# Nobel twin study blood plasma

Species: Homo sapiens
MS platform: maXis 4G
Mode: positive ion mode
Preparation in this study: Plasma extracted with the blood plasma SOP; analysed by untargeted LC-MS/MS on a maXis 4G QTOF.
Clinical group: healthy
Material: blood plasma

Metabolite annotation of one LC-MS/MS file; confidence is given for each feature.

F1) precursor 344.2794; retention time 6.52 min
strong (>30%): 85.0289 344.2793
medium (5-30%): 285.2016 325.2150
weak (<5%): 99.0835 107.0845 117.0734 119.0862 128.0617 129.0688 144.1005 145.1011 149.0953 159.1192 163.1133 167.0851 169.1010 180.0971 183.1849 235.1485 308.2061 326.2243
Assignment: The ion is C19H38NO4+. Class: Fatty Acyls. Confidence 0.97.
Peaks:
344.2793 C19H38NO4+ precursor
169.1010 C13H13+ loss of C6H25NO4
149.0953 C10H13O+ loss of C9H25NO3
145.1011 C11H13+ loss of C8H25NO4
119.0862 C9H11+
85.0289 C4H5O2+

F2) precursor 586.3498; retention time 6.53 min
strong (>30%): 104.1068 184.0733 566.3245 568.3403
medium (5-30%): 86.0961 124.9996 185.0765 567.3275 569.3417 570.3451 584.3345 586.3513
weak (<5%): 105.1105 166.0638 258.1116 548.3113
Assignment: Likely formula C30H52NO8P ([M+H]+, ion C30H53NO8P+). Class: Glycerophospholipids. Confidence 0.90.
Peaks:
586.3513 C30H53NO8P+ precursor
568.3403 C30H51NO7P+ loss of H2O
184.0733 C5H15NO4P+
124.9996 C2H6O4P+
104.1068 C5H14NO+
86.0961 C5H12N+

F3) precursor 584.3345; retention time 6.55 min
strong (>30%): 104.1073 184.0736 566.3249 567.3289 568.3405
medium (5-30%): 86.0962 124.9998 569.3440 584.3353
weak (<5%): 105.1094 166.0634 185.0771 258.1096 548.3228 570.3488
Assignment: Likely formula C30H50NO8P ([M+H]+, ion C30H51NO8P+). Class: Glycerophospholipids. Confidence 0.94.
Peaks:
584.3353 C30H51NO8P+ precursor
566.3249 C30H49NO7P+ loss of H2O
184.0736 C5H15NO4P+
124.9998 C2H6O4P+
104.1073 C5H14NO+
86.0962 C5H12N+

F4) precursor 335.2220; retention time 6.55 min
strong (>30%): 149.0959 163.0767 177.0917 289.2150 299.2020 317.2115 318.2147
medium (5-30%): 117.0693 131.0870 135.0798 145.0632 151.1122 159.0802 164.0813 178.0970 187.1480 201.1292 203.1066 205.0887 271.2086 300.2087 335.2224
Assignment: The ion is C20H31O4+. Confidence 1.00.
Peaks:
335.2224 C20H31O4+ precursor
317.2115 C20H29O3+ loss of H2O
300.2087 C20H28O2+•
203.1066 C13H15O2+ loss of C7H16O2
187.1480 C14H19+ loss of C6H12O4
177.0917 C11H13O2+ loss of C9H18O2
159.0802 C11H11O+ loss of C9H20O3
151.1122 C10H15O+ loss of C10H16O3
149.0959 C10H13O+ loss of C10H18O3
135.0798 C9H11O+
117.0693 C9H9+

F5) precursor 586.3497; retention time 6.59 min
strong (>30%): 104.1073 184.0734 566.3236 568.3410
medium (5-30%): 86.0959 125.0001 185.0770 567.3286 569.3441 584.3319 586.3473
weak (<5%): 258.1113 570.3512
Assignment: Likely formula C30H52NO8P ([M+H]+, ion C30H53NO8P+). Class: Glycerophospholipids. Confidence 0.90.
Peaks:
586.3473 C30H53NO8P+ precursor
568.3410 C30H51NO7P+ loss of H2O
184.0734 C5H15NO4P+
125.0001 C2H6O4P+
104.1073 C5H14NO+
86.0959 C5H12N+

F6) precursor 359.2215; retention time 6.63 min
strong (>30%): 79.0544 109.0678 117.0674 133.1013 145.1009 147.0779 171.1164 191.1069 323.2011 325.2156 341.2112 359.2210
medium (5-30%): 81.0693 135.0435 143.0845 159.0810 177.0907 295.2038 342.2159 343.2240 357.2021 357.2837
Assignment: The ion is C22H31O4+. Confidence 1.00.
Peaks:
359.2210 C22H31O4+ precursor
341.2112 C22H29O3+ loss of H2O
323.2011 C22H27O2+ loss of 2 H2O
191.1069 C12H15O2+ loss of C10H16O2
177.0907 C11H13O2+ loss of C11H18O2
171.1164 C13H15+ loss of C9H16O4
159.0810 C11H11O+
145.1009 C11H13+
135.0435 C8H7O2+
133.1013 C10H13+
81.0693 C6H9+
79.0544 C6H7+

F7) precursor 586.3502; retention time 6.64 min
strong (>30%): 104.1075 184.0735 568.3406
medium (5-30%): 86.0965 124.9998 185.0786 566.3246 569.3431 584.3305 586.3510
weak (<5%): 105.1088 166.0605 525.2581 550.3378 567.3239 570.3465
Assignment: Likely formula C30H52NO8P ([M+H]+, ion C30H53NO8P+). Class: Glycerophospholipids. Confidence 0.90.
Peaks:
586.3510 C30H53NO8P+ precursor
568.3406 C30H51NO7P+ loss of H2O
184.0735 C5H15NO4P+
124.9998 C2H6O4P+
104.1075 C5H14NO+
86.0965 C5H12N+

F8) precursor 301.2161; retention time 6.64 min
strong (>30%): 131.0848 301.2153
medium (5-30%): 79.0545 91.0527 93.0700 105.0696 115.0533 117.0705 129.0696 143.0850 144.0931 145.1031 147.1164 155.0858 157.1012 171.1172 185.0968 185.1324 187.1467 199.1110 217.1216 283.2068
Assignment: The ion is C20H29O2+. Confidence 0.99.
Peaks:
301.2153 C20H29O2+ precursor
283.2068 C20H27O+ loss of H2O
217.1216 C14H17O2+ loss of C6H12
199.1110 C14H15O+ loss of C6H14O
185.1324 C14H17+ loss of C6H12O2
185.0968 C13H13O+ loss of C7H16O
171.1172 C13H15+ loss of C7H14O2
157.1012 C12H13+ loss of C8H16O2
155.0858 C12H11+ loss of C8H18O2
147.1164 C11H15+ loss of C9H14O2
144.0931 C11H12+•
143.0850 C11H11+ loss of C9H18O2
131.0848 C10H11+ loss of C10H18O2
129.0696 C10H9+ loss of C10H20O2
117.0705 C9H9+ loss of C11H20O2
115.0533 C9H7+ loss of C11H22O2
105.0696 C8H9+ loss of C12H20O2
93.0700 C7H9+
79.0545 C6H7+

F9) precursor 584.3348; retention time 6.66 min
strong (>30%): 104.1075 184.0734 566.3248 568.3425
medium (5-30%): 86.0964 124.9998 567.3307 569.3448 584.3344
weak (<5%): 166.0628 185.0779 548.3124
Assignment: Likely formula C30H50NO8P ([M+H]+, ion C30H51NO8P+). Class: Glycerophospholipids. Confidence 0.94.
Peaks:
566.3248 C30H49NO7P+ loss of H2O
184.0734 C5H15NO4P+
124.9998 C2H6O4P+
104.1075 C5H14NO+
86.0964 C5H12N+

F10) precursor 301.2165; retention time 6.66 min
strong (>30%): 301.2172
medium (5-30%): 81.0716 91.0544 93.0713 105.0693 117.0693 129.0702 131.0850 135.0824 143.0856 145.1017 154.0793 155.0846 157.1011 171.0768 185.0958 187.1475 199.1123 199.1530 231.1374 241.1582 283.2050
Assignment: The ion is C20H29O2+. Confidence 1.00.
Peaks:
301.2172 C20H29O2+ precursor
283.2050 C20H27O+ loss of H2O
241.1582 C17H21O+ loss of C3H8O
231.1374 C15H19O2+ loss of C5H10
199.1123 C14H15O+ loss of C6H14O
187.1475 C14H19+ loss of C6H10O2
185.0958 C13H13O+ loss of C7H16O
157.1011 C12H13+ loss of C8H16O2
145.1017 C11H13+ loss of C9H16O2
143.0856 C11H11+ loss of C9H18O2
131.0850 C10H11+ loss of C10H18O2
129.0702 C10H9+ loss of C10H20O2
117.0693 C9H9+ loss of C11H20O2
105.0693 C8H9+ loss of C12H20O2
91.0544 C7H7+

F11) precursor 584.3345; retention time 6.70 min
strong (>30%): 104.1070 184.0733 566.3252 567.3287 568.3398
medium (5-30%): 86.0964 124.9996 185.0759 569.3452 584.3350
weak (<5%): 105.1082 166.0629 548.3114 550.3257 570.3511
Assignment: Likely formula C30H50NO8P ([M+H]+, ion C30H51NO8P+). Class: Glycerophospholipids. Confidence 0.94.
Peaks:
584.3350 C30H51NO8P+ precursor
566.3252 C30H49NO7P+ loss of H2O
184.0733 C5H15NO4P+
124.9996 C2H6O4P+
104.1070 C5H14NO+
86.0964 C5H12N+

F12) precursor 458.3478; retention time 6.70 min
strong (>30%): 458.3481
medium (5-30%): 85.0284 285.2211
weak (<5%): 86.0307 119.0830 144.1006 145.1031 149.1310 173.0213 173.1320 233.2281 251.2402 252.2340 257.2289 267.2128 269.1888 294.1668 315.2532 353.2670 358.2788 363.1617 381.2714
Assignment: [M+H]+ of CAR 18:1;O2, C25H47NO6 (rule-based lipid annotation).
Peaks:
458.3481 C25H48NO6+ precursor
315.2532 C18H35O4+ loss of C7H13NO2
173.1320 C13H17+
85.0284 C4H5O2+

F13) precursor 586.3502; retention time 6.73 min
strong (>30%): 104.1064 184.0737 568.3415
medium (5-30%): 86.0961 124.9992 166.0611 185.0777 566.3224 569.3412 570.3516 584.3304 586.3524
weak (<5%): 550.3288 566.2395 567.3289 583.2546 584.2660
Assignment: Likely formula C30H52NO8P ([M+H]+, ion C30H53NO8P+). Class: Glycerophospholipids. Confidence 0.90.
Peaks:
586.3524 C30H53NO8P+ precursor
568.3415 C30H51NO7P+ loss of H2O
550.3288 C30H49NO6P+ loss of 2 H2O
184.0737 C5H15NO4P+
124.9992 C2H6O4P+
104.1064 C5H14NO+
86.0961 C5H12N+

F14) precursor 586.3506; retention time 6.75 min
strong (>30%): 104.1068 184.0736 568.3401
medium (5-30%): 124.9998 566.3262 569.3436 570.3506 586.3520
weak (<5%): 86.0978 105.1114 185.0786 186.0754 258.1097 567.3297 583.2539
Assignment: The ion is C28H54NNaO8P+. Class: Glycerophospholipids. This ion alone may not settle the call. Confidence 0.93.
Peaks:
104.1068 C5H14NO+

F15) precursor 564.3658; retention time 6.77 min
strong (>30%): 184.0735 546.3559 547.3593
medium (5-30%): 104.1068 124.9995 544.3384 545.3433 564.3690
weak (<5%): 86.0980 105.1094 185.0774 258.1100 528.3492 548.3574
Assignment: [M+H]+ of PC 20:1, C28H54NO8P. Confidence 0.91.
Peaks:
564.3690 C28H55NO8P+ precursor
546.3559 C28H53NO7P+ loss of H2O
184.0735 C5H15NO4P+
124.9995 C2H6O4P+
104.1068 C5H14NO+

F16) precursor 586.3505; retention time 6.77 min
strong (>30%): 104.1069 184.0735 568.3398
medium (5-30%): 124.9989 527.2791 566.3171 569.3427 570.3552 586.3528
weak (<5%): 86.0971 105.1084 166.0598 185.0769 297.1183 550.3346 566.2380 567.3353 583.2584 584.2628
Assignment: The ion is C28H54NNaO8P+. Class: Glycerophospholipids. This ion alone may not settle the call. Confidence 0.93.
Peaks:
586.3528 C28H54NNaO8P+ precursor
104.1069 C5H14NO+
86.0971 C5H12N+

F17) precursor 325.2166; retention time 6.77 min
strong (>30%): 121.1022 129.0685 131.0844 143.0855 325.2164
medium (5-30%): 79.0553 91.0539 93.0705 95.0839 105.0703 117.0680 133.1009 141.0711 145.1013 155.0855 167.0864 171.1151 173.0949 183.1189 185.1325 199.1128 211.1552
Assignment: The ion is C22H29O2+. Confidence 1.00.
Peaks:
325.2164 C22H29O2+ precursor
199.1128 C14H15O+ loss of C8H14O
185.1325 C14H17+ loss of C8H12O2
167.0864 C13H11+ loss of C9H18O2
155.0855 C12H11+ loss of C10H18O2
145.1013 C11H13+ loss of C11H16O2
143.0855 C11H11+ loss of C11H18O2
133.1009 C10H13+ loss of C12H16O2
121.1022 C9H13+
105.0703 C8H9+
93.0705 C7H9+
91.0539 C7H7+
79.0553 C6H7+

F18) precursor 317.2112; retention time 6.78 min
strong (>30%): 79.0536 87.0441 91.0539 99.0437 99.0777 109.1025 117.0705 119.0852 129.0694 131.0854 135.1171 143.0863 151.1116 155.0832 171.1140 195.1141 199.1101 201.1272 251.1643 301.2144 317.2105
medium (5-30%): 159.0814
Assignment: The ion is C20H29O3+. Confidence 0.99.
Peaks:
317.2105 C20H29O3+ precursor
251.1643 C15H23O3+ loss of C5H6
201.1272 C14H17O+ loss of C6H12O2
159.0814 C11H11O+ loss of C9H18O2
151.1116 C10H15O+ loss of C10H14O2
143.0863 C11H11+ loss of C9H18O3
135.1171 C10H15+ loss of C10H14O3
131.0854 C10H11+ loss of C10H18O3
129.0694 C10H9+ loss of C10H20O3
119.0852 C9H11+ loss of C11H18O3
117.0705 C9H9+
99.0437 C5H7O2+
91.0539 C7H7+
87.0441 C4H7O2+
79.0536 C6H7+

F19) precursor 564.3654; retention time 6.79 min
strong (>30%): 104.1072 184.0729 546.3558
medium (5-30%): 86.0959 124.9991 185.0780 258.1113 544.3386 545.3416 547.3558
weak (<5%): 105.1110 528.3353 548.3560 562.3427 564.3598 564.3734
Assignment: [M+H]+ of PC 20:1, C28H54NO8P. Confidence 0.91.
Peaks:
564.3598 C28H55NO8P+ precursor
546.3558 C28H53NO7P+ loss of H2O
184.0729 C5H15NO4P+
124.9991 C2H6O4P+
104.1072 C5H14NO+
86.0959 C5H12N+

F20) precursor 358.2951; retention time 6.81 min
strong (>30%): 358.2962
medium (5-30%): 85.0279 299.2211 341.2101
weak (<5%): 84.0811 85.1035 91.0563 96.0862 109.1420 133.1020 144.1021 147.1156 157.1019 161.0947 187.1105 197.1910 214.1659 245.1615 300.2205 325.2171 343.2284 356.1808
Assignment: Lipid: CAR 13:0 (C20H39NO4, [M+H]+). The spectrum gives chain length, not branching or attachment site.
Peaks:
358.2962 C20H40NO4+ precursor
299.2211 C17H31O4+ loss of C3H9N
197.1910 C13H25O+ loss of C7H15NO3
157.1019 C12H13+
144.1021 C7H14NO2+
133.1020 C10H13+
85.0279 C4H5O2+
84.0811 C5H10N+
